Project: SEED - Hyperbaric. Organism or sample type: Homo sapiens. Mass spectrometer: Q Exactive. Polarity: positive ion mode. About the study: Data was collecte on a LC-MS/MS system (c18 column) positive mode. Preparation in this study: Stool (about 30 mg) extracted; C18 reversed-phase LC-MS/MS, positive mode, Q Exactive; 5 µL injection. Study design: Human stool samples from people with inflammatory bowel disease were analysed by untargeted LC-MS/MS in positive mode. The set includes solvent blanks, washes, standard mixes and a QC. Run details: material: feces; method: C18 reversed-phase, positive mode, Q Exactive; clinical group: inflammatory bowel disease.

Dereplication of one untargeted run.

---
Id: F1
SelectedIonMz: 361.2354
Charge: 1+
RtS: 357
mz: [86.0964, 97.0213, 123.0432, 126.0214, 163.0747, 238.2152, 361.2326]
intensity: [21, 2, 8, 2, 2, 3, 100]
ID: Unknown.

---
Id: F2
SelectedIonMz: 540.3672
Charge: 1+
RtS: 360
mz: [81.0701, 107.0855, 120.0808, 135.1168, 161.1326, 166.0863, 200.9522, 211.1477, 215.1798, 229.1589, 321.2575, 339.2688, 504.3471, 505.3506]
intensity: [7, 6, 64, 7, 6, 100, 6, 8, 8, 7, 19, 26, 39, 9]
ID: Phe-DCA, C33H49NO5, [M+H]+, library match (level 2). SMILES CC(CCC(=O)NC(Cc1ccccc1)C(=O)O)C1CCC2C3CCC4CC(O)CCC4(C)C3CC(O)C12C Could also be Phe-HDCA (CC(CCC(=O)NC(Cc1ccccc1)C(=O)O)C1CCC2C3CC(O)C4CC(O)CCC4(C)C3CCC12C).
Fragment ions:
81.0701 C6H9+
107.0855 C8H11+
120.0808 C8H10N+
135.1168 C10H15+
161.1326 C12H17+
166.0863 C9H12NO2+
211.1477 C16H19+
215.1798 C16H23+
229.1589 C16H21O+
321.2575 C24H33+
339.2688 C24H35O+
504.3471 C33H46NO3+ loss of 2 H2O

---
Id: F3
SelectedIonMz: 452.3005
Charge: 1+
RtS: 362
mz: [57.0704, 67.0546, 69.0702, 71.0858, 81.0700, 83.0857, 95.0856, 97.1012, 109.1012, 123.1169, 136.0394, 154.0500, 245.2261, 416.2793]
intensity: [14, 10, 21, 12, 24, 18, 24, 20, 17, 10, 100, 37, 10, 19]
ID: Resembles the [M+H]+ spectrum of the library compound (CC(CCC(=O)O)C1CCC2C3C(O)CC4CC(Nc5c(O)cccc5C(=O)O)CCC4(C)C3CCC12C, m/z 528.3320); the precursor differs by -C6H4. So [M+H]+ of C25H41NO6. The formula is firmer than the structure.
Fragment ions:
57.0704 C4H9+
67.0546 C5H7+
69.0702 C5H9+
71.0858 C5H11+
81.0700 C6H9+
83.0857 C6H11+
95.0856 C7H11+
97.1012 C7H13+
109.1012 C8H13+
136.0394 C7H6NO2+
154.0500 C7H8NO3+
245.2261 C18H29+

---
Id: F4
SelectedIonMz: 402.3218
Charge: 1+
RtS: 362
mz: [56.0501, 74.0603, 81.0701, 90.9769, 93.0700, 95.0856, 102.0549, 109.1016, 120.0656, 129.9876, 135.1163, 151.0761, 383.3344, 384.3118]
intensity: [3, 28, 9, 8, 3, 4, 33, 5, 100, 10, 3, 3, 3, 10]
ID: C22H44NO5+; most likely C22H43NO5 as [M+H]+. No structure assigned. Class: Carboxylic acids and derivatives.
Candidates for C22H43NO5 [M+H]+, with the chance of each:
0.17 CCCCCCC(O)CCCCCCCCCCC(=O)NC(C(=O)O)C(C)O (in silico)
0.03 CCCCCCC(O)CCCCCCCCCCC(=O)NC(CCO)C(=O)O (in silico)
0.80 other
Fragment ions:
74.0603 C3H8NO+
81.0701 C6H9+
102.0549 C4H8NO2+
109.1016 C8H13+
120.0656 C4H10NO3+
384.3118 C22H42NO4+ loss of H2O

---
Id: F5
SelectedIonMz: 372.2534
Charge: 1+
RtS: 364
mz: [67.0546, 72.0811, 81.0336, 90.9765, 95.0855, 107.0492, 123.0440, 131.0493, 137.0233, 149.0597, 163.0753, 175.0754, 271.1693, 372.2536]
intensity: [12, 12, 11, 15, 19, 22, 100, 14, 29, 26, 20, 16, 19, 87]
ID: C23H34NO3+; most likely C23H33NO3 as [M+H]+. No structure assigned. Class: Phenols.
Candidates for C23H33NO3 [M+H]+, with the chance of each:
0.18 CC(C)CNC(=O)C=CC=CCCCCCCC=Cc1ccc(O)c(O)c1 (in silico)
0.03 CC(C)CNC(=O)C=CCCCCCCCC=Cc1ccc2c(c1)OCO2
0.79 other
Fragment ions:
67.0546 C5H7+
72.0811 C4H10N+
81.0336 C5H5O+
95.0855 C7H11+
107.0492 C7H7O+
123.0440 C7H7O2+
131.0493 C9H7O+
137.0233 C7H5O3+
149.0597 C9H9O2+
163.0753 C10H11O2+
175.0754 C11H11O2+
271.1693 C18H23O2+
372.2536 precursor

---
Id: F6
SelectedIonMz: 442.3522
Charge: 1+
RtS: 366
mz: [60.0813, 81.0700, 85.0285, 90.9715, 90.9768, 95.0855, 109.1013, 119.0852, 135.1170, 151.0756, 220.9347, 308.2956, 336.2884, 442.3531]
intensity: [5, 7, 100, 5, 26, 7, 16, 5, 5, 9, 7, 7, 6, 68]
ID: Level 3: CAR 18:1;O | C25H47NO5 | [M+H]+.
Fragment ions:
60.0813 C3H10N+
81.0700 C6H9+
85.0285 C4H5O2+
95.0855 C7H11+
109.1013 C8H13+
119.0852 C9H11+
135.1170 C10H15+
151.0756 C9H11O2+
308.2956 C20H38NO+
336.2884 C21H38NO2+
442.3531 precursor

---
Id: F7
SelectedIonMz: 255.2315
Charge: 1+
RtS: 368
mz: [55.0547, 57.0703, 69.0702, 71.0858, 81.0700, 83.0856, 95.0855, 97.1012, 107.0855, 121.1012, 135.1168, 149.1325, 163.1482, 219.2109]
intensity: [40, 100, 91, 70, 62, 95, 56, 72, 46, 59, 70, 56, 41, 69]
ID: The ion is C16H31O2+. Class: Fatty Acyls.
Fragment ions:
55.0547 C4H7+
57.0703 C4H9+
69.0702 C5H9+
71.0858 C5H11+
81.0700 C6H9+
83.0856 C6H11+
95.0855 C7H11+
97.1012 C7H13+
107.0855 C8H11+
121.1012 C9H13+
135.1168 C10H15+
219.2109 C16H27+ loss of 2 H2O

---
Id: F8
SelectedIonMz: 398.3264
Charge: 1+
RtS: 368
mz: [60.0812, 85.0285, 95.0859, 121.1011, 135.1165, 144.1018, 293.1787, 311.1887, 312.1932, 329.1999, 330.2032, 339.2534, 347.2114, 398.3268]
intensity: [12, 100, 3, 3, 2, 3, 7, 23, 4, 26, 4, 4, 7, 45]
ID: [M+H]+ of CAR 16:1, C23H43NO4 (rule-based lipid annotation).
Fragment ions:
60.0812 C3H10N+
85.0285 C4H5O2+
339.2534 C20H35O4+ loss of C3H9N
398.3268 precursor

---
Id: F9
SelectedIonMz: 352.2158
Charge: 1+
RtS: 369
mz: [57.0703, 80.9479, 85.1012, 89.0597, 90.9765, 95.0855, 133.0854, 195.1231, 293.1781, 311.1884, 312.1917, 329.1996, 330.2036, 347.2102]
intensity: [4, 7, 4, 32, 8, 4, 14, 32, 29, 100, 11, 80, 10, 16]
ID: Not annotated.

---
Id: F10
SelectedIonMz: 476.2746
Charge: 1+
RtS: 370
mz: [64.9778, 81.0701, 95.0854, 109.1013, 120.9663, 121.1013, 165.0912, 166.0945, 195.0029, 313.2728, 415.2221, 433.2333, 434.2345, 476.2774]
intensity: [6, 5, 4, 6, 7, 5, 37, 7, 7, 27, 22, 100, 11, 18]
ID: C21H44NO7P, [M+Na]+: LPE 16:0 or an isomer (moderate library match). Class: lysophosphatidylethanolamine.
Fragment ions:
81.0701 C6H9+
95.0854 C7H11+
109.1013 C8H13+
195.0029 C3H9NaO6P+
313.2728 C19H37O3+
415.2221 C19H37NaO6P+ loss of C2H7NO
433.2333 C19H39NaO7P+ loss of C2H5N
476.2774 precursor

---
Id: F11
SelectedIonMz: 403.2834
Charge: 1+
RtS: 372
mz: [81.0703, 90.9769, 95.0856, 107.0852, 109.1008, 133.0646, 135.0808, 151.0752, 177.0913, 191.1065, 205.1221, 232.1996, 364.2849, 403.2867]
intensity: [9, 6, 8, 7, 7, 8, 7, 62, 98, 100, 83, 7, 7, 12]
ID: The ion is C25H39O4+.
Fragment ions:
81.0703 C6H9+
95.0856 C7H11+
107.0852 C8H11+
109.1008 C8H13+
133.0646 C9H9O+
135.0808 C9H11O+
151.0752 C9H11O2+
177.0913 C11H13O2+
191.1065 C12H15O2+
205.1221 C13H17O2+
403.2867 precursor

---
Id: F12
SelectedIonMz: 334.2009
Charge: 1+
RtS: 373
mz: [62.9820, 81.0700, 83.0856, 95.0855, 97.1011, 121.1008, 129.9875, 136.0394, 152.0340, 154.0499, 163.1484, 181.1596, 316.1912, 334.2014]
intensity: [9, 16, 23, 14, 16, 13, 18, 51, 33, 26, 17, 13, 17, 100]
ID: C19H28NO4+; most likely C19H27NO4 as [M+H]+. No structure assigned.
Fragment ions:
81.0700 C6H9+
83.0856 C6H11+
95.0855 C7H11+
97.1011 C7H13+
121.1008 C9H13+
136.0394 C7H6NO2+
152.0340 C7H6NO3+
154.0499 C7H8NO3+
163.1484 C12H19+
181.1596 C12H21O+
316.1912 C19H26NO3+ loss of H2O
334.2014 precursor

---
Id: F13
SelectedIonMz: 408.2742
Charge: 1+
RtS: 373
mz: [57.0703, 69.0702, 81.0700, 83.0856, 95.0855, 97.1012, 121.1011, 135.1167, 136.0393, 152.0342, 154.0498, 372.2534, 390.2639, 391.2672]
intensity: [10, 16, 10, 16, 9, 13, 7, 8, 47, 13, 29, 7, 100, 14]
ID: The ion is C23H38NO5+. Class: Benzene and substituted derivatives.
Fragment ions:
57.0703 C4H9+
69.0702 C5H9+
81.0700 C6H9+
83.0856 C6H11+
95.0855 C7H11+
97.1012 C7H13+
121.1011 C9H13+
135.1167 C10H15+
136.0393 C7H6NO2+
152.0342 C7H6NO3+
154.0498 C7H8NO3+
372.2534 C23H34NO3+ loss of 2 H2O
390.2639 C23H36NO4+ loss of H2O

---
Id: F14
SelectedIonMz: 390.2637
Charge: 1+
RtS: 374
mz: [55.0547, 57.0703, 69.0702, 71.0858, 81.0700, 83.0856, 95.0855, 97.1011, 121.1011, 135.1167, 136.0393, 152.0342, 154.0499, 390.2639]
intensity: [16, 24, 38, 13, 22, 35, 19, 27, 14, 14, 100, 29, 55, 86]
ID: The ion is C23H36NO4+. Class: Benzene and substituted derivatives.
Fragment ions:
55.0547 C4H7+
57.0703 C4H9+
69.0702 C5H9+
71.0858 C5H11+
81.0700 C6H9+
83.0856 C6H11+
95.0855 C7H11+
97.1011 C7H13+
121.1011 C9H13+
135.1167 C10H15+
136.0393 C7H6NO2+
152.0342 C7H6NO3+
154.0499 C7H8NO3+
390.2639 precursor

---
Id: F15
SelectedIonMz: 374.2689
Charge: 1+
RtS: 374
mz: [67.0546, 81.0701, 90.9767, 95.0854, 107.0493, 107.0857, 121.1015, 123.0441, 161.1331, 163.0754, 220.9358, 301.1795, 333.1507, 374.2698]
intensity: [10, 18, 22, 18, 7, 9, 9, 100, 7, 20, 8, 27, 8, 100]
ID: The ion is C23H36NO3+. Class: Phenols.
Fragment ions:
67.0546 C5H7+
81.0701 C6H9+
95.0854 C7H11+
107.0493 C7H7O+
107.0857 C8H11+
121.1015 C9H13+
123.0441 C7H7O2+
161.1331 C12H17+
163.0754 C10H11O2+
301.1795 C19H25O3+ loss of C4H11N
374.2698 precursor

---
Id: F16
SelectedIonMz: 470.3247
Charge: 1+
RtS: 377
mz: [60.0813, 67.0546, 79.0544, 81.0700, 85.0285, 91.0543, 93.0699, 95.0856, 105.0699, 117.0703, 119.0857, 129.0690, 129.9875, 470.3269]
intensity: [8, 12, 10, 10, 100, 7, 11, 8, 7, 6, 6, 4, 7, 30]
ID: The ion is C29H44NO4+. Class: Fatty Acyls.
Fragment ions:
60.0813 C3H10N+
67.0546 C5H7+
79.0544 C6H7+
81.0700 C6H9+
85.0285 C4H5O2+
91.0543 C7H7+
93.0699 C7H9+
95.0856 C7H11+
105.0699 C8H9+
117.0703 C9H9+
119.0857 C9H11+
470.3269 precursor

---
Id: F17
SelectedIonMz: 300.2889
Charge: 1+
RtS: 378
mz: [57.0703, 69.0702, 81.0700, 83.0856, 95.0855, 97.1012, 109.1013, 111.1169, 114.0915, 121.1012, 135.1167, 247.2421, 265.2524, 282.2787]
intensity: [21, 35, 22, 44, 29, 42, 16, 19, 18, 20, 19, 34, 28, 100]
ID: The ion is C18H38NO2+. Class: Fatty Acyls.
Fragment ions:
57.0703 C4H9+
69.0702 C5H9+
81.0700 C6H9+
83.0856 C6H11+
95.0855 C7H11+
97.1012 C7H13+
109.1013 C8H13+
111.1169 C8H15+
114.0915 C6H12NO+
121.1012 C9H13+
135.1167 C10H15+
247.2421 C18H31+ loss of 2 H2O + NH3
265.2524 C18H33O+ loss of H2O + NH3
282.2787 C18H36NO+ loss of H2O

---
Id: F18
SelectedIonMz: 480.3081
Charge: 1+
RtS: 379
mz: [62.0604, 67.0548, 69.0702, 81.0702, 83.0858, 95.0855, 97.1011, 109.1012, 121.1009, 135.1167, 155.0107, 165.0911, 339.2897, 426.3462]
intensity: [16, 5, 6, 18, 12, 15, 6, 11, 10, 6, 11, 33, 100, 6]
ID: Level 3: LPE 18:1 | C23H46NO7P | [M+H]+. The chain is known only by its carbons and double bonds.
Fragment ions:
62.0604 C2H8NO+
67.0548 C5H7+
69.0702 C5H9+
81.0702 C6H9+
83.0858 C6H11+
95.0855 C7H11+
97.1011 C7H13+
109.1012 C8H13+
121.1009 C9H13+
135.1167 C10H15+
155.0107 C3H8O5P+
165.0911 C10H13O2+
339.2897 C21H39O3+

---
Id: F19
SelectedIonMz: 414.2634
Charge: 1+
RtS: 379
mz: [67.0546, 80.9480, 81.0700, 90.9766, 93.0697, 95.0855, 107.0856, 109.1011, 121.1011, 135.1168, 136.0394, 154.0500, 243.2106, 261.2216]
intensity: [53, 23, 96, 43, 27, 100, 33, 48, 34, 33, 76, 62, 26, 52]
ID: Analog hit: a known compound | CC(Nc1cc(C(=O)O)ccc1O)C1CCC2C3CCC4CC(O)CCC4(C)C3CCC12C | [M+H]+ | delta -42.0470 | -C3H6. Likely C25H35NO4, observed as [M+H]+. Treat the relationship as a lead only.
Fragment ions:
67.0546 C5H7+
81.0700 C6H9+
93.0697 C7H9+
95.0855 C7H11+
107.0856 C8H11+
109.1011 C8H13+
121.1011 C9H13+
135.1168 C10H15+
136.0394 C7H6NO2+
154.0500 C7H8NO3+
243.2106 C18H27+
261.2216 C18H29O+

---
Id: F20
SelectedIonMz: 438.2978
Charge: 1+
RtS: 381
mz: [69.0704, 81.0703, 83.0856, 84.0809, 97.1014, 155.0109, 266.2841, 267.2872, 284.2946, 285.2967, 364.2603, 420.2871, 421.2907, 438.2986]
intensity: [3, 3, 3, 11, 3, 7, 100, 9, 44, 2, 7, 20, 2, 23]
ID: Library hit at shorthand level: LPE O-16:1 | C21H44NO6P | [M+H]+. Compound class: ether lysophosphatidylethanolamine.
Fragment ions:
81.0703 C6H9+
83.0856 C6H11+
84.0809 C5H10N+
97.1014 C7H13+
155.0109 C3H8O5P+
266.2841 C18H36N+
284.2946 C18H38NO+
364.2603 C18H39NO4P+ loss of C3H6O2
420.2871 C21H43NO5P+ loss of H2O
438.2986 precursor

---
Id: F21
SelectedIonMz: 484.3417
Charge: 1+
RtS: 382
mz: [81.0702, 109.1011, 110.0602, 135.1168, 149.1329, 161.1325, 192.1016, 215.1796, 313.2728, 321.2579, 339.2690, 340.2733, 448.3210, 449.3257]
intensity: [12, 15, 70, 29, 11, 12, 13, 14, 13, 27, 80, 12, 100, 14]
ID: C30H46NO4+; most likely C30H45NO4 as [M+H]+. No structure assigned. Class: Steroids and steroid derivatives.
Candidates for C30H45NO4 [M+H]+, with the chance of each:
0.13 CC(CCC(=O)Nc1ccccc1O)C1CCC2C3CCC4CC(O)CCC4(C)C3CC(O)C12C (in silico)
0.87 other
Fragment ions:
81.0702 C6H9+
109.1011 C8H13+
110.0602 C6H8NO+
135.1168 C10H15+
149.1329 C11H17+
161.1325 C12H17+
192.1016 C11H14NO2+
215.1796 C16H23+
313.2728 C19H37O3+
321.2579 C24H33+
339.2690 C24H35O+
448.3210 C30H42NO2+ loss of 2 H2O

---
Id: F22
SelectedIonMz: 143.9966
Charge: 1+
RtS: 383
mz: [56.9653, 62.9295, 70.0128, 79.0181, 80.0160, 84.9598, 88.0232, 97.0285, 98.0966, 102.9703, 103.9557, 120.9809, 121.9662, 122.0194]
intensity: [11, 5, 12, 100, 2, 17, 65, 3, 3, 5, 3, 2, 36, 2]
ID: Unknown.

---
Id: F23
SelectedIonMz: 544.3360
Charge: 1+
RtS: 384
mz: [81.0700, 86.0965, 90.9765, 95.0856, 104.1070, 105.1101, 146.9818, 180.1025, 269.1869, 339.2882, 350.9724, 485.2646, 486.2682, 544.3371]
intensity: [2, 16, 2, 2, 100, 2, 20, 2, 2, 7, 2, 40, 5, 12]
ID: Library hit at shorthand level: LPC 18:1 | C26H52NO7P | [M+Na]+. Double-bond position and branching are not determined. Compound class: lysophosphatidylcholine.
Fragment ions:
81.0700 C6H9+
86.0965 C5H12N+
95.0856 C7H11+
104.1070 C5H14NO+
146.9818 C2H5NaO4P+
485.2646 C23H43NaO7P+ loss of C3H9N
544.3371 precursor

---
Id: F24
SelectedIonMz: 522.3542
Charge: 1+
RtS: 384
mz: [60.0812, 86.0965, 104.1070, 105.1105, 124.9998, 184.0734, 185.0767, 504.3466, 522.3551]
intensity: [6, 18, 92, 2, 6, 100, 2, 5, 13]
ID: Lipid: LPC 18:1 (C26H52NO7P, [M+H]+).
Fragment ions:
60.0812 C3H10N+
86.0965 C5H12N+
104.1070 C5H14NO+
124.9998 C2H6O4P+
184.0734 C5H15NO4P+
504.3466 C26H51NO6P+ loss of H2O
522.3551 precursor

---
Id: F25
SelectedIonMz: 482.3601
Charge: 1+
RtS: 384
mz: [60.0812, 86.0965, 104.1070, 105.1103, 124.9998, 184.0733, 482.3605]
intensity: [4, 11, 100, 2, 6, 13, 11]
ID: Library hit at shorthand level: LPC O-16:0 | C24H52NO6P | [M+H]+. Branching and the place of the chain on the backbone are not determined. Belongs to ether lysophosphatidylcholine.
Fragment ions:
60.0812 C3H10N+
86.0965 C5H12N+
104.1070 C5H14NO+
124.9998 C2H6O4P+
184.0733 C5H15NO4P+
482.3605 precursor

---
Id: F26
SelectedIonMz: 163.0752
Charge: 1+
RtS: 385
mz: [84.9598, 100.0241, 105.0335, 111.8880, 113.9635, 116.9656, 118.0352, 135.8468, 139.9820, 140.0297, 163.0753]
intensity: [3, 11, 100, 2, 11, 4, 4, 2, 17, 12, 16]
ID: The ion is C10H11O2+.
Candidates, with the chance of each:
0.05 3-hydroxypropyl benzoate, O=C(OCCCO)c1ccccc1 as [M+H-H2O]+
0.05 Benzoylacetone, CC(=O)CC(=O)c1ccccc1 as [M+H]+
0.04 Allyl benzoate, C=CCOC(=O)c1ccccc1 as [M+H]+
0.86 other
Fragment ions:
105.0335 C7H5O+ loss of C3H6O
163.0753 precursor

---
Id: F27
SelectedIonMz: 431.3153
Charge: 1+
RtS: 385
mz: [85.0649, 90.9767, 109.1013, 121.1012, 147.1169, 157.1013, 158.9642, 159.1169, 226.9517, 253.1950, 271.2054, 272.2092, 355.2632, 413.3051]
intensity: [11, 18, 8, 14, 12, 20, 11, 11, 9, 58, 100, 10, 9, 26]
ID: The ion is C27H43O4+. Class: Steroids and steroid derivatives.
Fragment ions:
85.0649 C5H9O+
109.1013 C8H13+
121.1012 C9H13+
147.1169 C11H15+
157.1013 C12H13+
159.1169 C12H15+
253.1950 C19H25+
271.2054 C19H27O+
355.2632 C24H35O2+ loss of C3H8O2
413.3051 C27H41O3+ loss of H2O

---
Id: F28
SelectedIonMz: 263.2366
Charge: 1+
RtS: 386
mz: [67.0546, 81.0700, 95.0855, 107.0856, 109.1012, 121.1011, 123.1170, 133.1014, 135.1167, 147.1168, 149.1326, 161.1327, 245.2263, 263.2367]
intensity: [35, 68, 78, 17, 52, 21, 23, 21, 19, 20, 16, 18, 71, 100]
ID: The ion is C18H31O+. Class: Fatty Acyls.
Fragment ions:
67.0546 C5H7+
81.0700 C6H9+
95.0855 C7H11+
107.0856 C8H11+
109.1012 C8H13+
121.1011 C9H13+
123.1170 C9H15+
133.1014 C10H13+
135.1167 C10H15+
147.1168 C11H15+
149.1326 C11H17+
161.1327 C12H17+
245.2263 C18H29+ loss of H2O
263.2367 precursor

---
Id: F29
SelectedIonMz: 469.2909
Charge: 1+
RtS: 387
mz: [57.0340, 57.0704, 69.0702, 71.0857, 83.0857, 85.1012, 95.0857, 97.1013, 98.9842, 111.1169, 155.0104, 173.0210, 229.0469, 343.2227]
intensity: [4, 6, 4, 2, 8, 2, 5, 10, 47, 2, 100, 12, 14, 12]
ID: Lipid LPG O-16:1 (C22H45O8P, [M+H]+); chains and positions are not fixed.
Fragment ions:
57.0340 C3H5O+
57.0704 C4H9+
69.0702 C5H9+
83.0857 C6H11+
95.0857 C7H11+
97.1013 C7H13+
98.9842 H4O4P+
155.0104 C3H8O5P+
173.0210 C3H10O6P+
229.0469 C6H14O7P+

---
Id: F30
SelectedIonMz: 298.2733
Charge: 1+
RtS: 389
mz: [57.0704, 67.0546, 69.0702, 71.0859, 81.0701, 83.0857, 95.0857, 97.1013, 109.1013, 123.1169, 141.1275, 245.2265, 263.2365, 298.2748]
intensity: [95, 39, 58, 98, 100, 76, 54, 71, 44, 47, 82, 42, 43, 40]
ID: The ion is C18H36NO2+. Class: Fatty Acyls.
Fragment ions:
57.0704 C4H9+
67.0546 C5H7+
69.0702 C5H9+
71.0859 C5H11+
81.0701 C6H9+
83.0857 C6H11+
95.0857 C7H11+
97.1013 C7H13+
109.1013 C8H13+
123.1169 C9H15+
141.1275 C9H17O+
245.2265 C18H29+ loss of 2 H2O + NH3
263.2365 C18H31O+ loss of H2O + NH3
298.2748 precursor
